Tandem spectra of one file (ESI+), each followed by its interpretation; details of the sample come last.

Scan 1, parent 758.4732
120.9660 36
121.1006 5 C9H13+
164.0085 85 C2H8NNaO4P+
184.0736 100
185.0764 7
437.2063 9 C21H35NaO6P+
595.4725 39 C39H63O4+ (C2H7NNaO4P lost)
596.4770 16
617.4540 79 C39H62NaO4+ (C2H8NO4P lost)
618.4559 37
619.4590 7
715.4303 36 C39H65NaO8P+ (C2H5N lost)
716.4336 15
758.4715 60 C41H70NNaO8P+ (precursor)
Annotation: Ion formula C41H70NNaO8P+; adduct and structure open. Class: Glycerophospholipids. RT 9.7 min.

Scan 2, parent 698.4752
109.1007 8 C8H13+
121.1005 7 C9H13+
135.1163 9 C10H15+
149.1310 10
261.2206 8 C18H29O+
335.2594 26
360.3253 28 C24H42NO+
557.4556 100 C36H61O4+ (C2H8NO4P lost)
558.4623 47
559.4628 7
575.5039 10 C37H67O4+ (CH2NO4P lost)
597.4858 12
599.5041 21
600.5102 9
Annotation: Fragments are those of a phosphatidylethanolamine. Mass fits PE 33:4, C38H68NO8P, as [M+H]+. RT 9.8 min.

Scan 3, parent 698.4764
93.0693 7 C7H9+
95.0859 8 C7H11+
121.1010 11 C9H13+
263.2350 8
311.2988 7
335.2588 27 C21H35O3+
557.4570 100 C36H61O4+ (C2H8NO4P lost)
558.4575 46
575.5076 7
597.4843 11
599.5020 29
600.5107 8
601.5148 9
695.4646 8
Annotation: Ion formula C38H69NO8P+; adduct and structure open. RT 9.9 min.

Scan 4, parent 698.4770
109.1024 12
121.1012 13 C9H13+
135.1193 12
262.2523 72 C18H32N+
263.2379 15 C18H31O+
335.2572 21
337.2713 14
557.4561 100 C36H61O4+ (C2H8NO4P lost)
558.4595 36
597.4832 17
599.5017 59
600.5027 18
601.5181 20
603.5389 11
Annotation: Lipid: PE 33:4 (C38H68NO8P, [M+H]+). RT 9.9 min.

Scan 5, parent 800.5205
86.0969 10 C5H12N+
146.9816 87 C2H5NaO4P+
184.0736 69
463.2236 6
595.4728 28 C39H63O4+
596.4766 13
617.4542 100
618.4567 44
619.4613 9
736.5348 8
741.4457 67 C41H67NaO8P+ (C3H9N lost)
742.4501 33
743.4538 9
800.5193 96 C44H76NNaO8P+ (precursor)
Annotation: Ion formula C44H76NNaO8P+; adduct and structure open. Class: Glycerophospholipids. RT 10.0 min.

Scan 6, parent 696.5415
95.0858 6 C7H11+
250.2535 10 C17H32N+
262.2531 100 C18H32N+
263.2545 20
280.2623 6
311.2945 7 C20H39O2+
516.4784 13 C34H62NO2+ (C6H12O6 lost)
517.4805 8
518.4886 7
534.4852 6
557.4564 12
599.5016 27
600.5087 9
696.5394 7 C40H74NO8+ (precursor)
Annotation: Likely formula C40H73NO8 ([M+H]+, ion C40H74NO8+). Class: Sphingolipids. RT 10.0 min.

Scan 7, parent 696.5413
245.2263 4 C18H29+
250.2532 8 C17H32N+
262.2536 100 C18H32N+
263.2565 17
272.2596 5
280.2628 11 C18H34NO+
311.2954 3
516.4783 17 C34H62NO2+ (C6H12O6 lost)
517.4797 4
518.4919 6 C34H64NO2+ (C6H10O6 lost)
534.4886 6 C34H64NO3+ (C6H10O5 lost)
599.5048 11 C39H67O4+ (CH7NO4 lost)
600.5015 5
696.5436 7 C40H74NO8+ (precursor)
Annotation: Likely formula C40H73NO8 ([M+H]+, ion C40H74NO8+). Class: Sphingolipids. RT 10.0 min.

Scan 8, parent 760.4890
120.9663 39
145.9979 4 C2H6NNaO3P+
164.0084 100 C2H8NNaO4P+
184.0733 32
437.2085 5 C23H34O6P+
439.2222 6 C21H37NaO6P+
597.4876 39 C39H65O4+ (C2H7NNaO4P lost)
598.4908 18
619.4691 81 C39H64NaO4+ (C2H8NO4P lost)
620.4733 36
621.4756 8
717.4456 40 C39H67NaO8P+ (C2H5N lost)
718.4503 18
760.4882 68 C41H72NNaO8P+ (precursor)
Annotation: Ion formula C41H72NNaO8P+; adduct and structure open. Class: Glycerophospholipids. RT 10.1 min.

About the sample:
Source given for the study: food metagenome
Instrument: maXis
Preparation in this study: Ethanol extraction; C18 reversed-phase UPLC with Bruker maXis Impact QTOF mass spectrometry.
Extract: ethanol
Material: food
Method: C18 RP-UPLC, Bruker maXis Impact QTOF
Title: ONR - Human Diet - QTOF
Tags: food
